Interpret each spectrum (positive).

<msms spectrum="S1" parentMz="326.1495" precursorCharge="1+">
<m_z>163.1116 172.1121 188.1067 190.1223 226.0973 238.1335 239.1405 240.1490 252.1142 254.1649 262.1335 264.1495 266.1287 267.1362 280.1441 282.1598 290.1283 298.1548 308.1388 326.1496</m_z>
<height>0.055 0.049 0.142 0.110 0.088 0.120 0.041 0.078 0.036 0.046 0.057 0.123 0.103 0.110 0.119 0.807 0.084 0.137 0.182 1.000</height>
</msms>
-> Ion C18H20N3O3+, likely [M+H]+ of C18H19N3O3; structure open. It comes off at 12.1 min.
Peak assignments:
  326.1496 C18H20N3O3+ precursor
  308.1388 C18H18N3O2+ (H2O lost)
  298.1548 C17H20N3O2+ (CO lost)
  290.1283 C18H16N3O+ (2 H2O lost)
  282.1598 C17H20N3O+ (CO2 lost)
  280.1441 C17H18N3O+ (CH2O2 lost)
  267.1362 C16H17N3O+•
  266.1287 C16H16N3O+ (C2H4O2 lost)
  264.1495 C17H18N3+ (CH2O3 lost)
  262.1335 C17H16N3+ (CH2O2 + H2O lost)
  254.1649 C16H20N3+ (C2O3 lost)
  240.1490 C15H18N3+ (C3H2O3 lost)
  238.1335 C15H16N3+ (C3H4O3 lost)
  226.0973 C13H12N3O+
  190.1223 C12H16NO+
  188.1067 C12H14NO+
  172.1121 C12H14N+
  163.1116 C11H15O+

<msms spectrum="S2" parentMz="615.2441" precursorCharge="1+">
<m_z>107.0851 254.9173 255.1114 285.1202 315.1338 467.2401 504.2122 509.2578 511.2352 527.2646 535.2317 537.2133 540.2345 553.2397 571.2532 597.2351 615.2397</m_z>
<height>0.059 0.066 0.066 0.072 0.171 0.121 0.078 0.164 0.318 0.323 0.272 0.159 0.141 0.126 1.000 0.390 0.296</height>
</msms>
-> Ion C33H35N4O8+, likely [M+H]+ of C33H34N4O8; structure open. It comes off at 12.2 min.
Peak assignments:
  615.2397 C33H35N4O8+ precursor
  571.2532 C32H35N4O6+ (CO2 lost)
  527.2646 C31H35N4O4+ (C2O4 lost)
  511.2352 C32H33NO5+•
  504.2122 C28H30N3O6+
  315.1338 C17H19N2O4+
  255.1114 C15H15N2O2+
  107.0851 C8H11+

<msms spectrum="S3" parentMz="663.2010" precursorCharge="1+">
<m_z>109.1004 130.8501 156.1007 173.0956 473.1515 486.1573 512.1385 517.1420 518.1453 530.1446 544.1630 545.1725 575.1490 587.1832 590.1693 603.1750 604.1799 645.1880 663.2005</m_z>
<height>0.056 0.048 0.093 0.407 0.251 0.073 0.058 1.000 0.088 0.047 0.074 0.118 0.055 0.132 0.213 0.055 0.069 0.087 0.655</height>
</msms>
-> C26H30F2N10O7P+ fits the precursor and fragments; [M+H]+ of C26H29F2N10O7P. Structure not assigned. It comes off at 12.2 min.
Peak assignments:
  663.2005 C26H30F2N10O7P+ precursor
  645.1880 C26H28F2N10O6P+ (H2O lost)
  604.1799 C24H28FN9O7P+ (C2H2FN lost)
  587.1832 C24H26F2N10O4P+ (C2H4O3 lost)
  517.1420 C20H20F2N10O3P+
  109.1004 C8H13+

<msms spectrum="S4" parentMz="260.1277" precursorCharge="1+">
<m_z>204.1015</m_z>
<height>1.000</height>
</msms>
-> Ion C15H18NO3+, likely [M+H]+ of C15H17NO3; structure open. It comes off at 12.2 min.
Peak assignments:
  204.1015 C12H14NO2+ (C3H4O lost)

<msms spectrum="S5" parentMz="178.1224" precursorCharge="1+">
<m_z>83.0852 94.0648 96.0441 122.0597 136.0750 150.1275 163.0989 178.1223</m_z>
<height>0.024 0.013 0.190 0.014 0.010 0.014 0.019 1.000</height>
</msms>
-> Ion formula C11H16NO+; adduct and structure open. It comes off at 13.1 min.
Peak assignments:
  178.1223 C11H16NO+ precursor
  163.0989 C10H13NO+•
  150.1275 C10H16N+ (CO lost)
  136.0750 C8H10NO+ (C3H6 lost)
  122.0597 C7H8NO+ (C4H8 lost)
  96.0441 C5H6NO+ (C6H10 lost)
  94.0648 C6H8N+ (C5H8O lost)
  83.0852 C6H11+ (C5H5NO lost)

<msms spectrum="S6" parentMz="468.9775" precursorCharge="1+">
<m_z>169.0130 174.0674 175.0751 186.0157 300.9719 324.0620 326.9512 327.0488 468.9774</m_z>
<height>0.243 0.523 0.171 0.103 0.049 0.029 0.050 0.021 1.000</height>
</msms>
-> Unknown. It comes off at 13.1 min.

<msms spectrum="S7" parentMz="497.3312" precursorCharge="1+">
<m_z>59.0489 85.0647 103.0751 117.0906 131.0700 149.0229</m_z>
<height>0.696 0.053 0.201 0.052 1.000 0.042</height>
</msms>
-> Ion formula C24H49O10+; adduct and structure open. It comes off at 13.2 min.
Peak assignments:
  149.0229 C8H5O3+
  131.0700 C6H11O3+
  117.0906 C6H13O2+
  103.0751 C5H11O2+
  85.0647 C5H9O+
  59.0489 C3H7O+

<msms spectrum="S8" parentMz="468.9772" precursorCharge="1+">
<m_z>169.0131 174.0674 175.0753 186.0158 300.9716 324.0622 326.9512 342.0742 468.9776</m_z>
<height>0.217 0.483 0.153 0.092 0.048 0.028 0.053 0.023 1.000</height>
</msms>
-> No annotation. It comes off at 13.3 min.

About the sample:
Source given for the study: environmental samples
MS platform: Q Exactive
Preparation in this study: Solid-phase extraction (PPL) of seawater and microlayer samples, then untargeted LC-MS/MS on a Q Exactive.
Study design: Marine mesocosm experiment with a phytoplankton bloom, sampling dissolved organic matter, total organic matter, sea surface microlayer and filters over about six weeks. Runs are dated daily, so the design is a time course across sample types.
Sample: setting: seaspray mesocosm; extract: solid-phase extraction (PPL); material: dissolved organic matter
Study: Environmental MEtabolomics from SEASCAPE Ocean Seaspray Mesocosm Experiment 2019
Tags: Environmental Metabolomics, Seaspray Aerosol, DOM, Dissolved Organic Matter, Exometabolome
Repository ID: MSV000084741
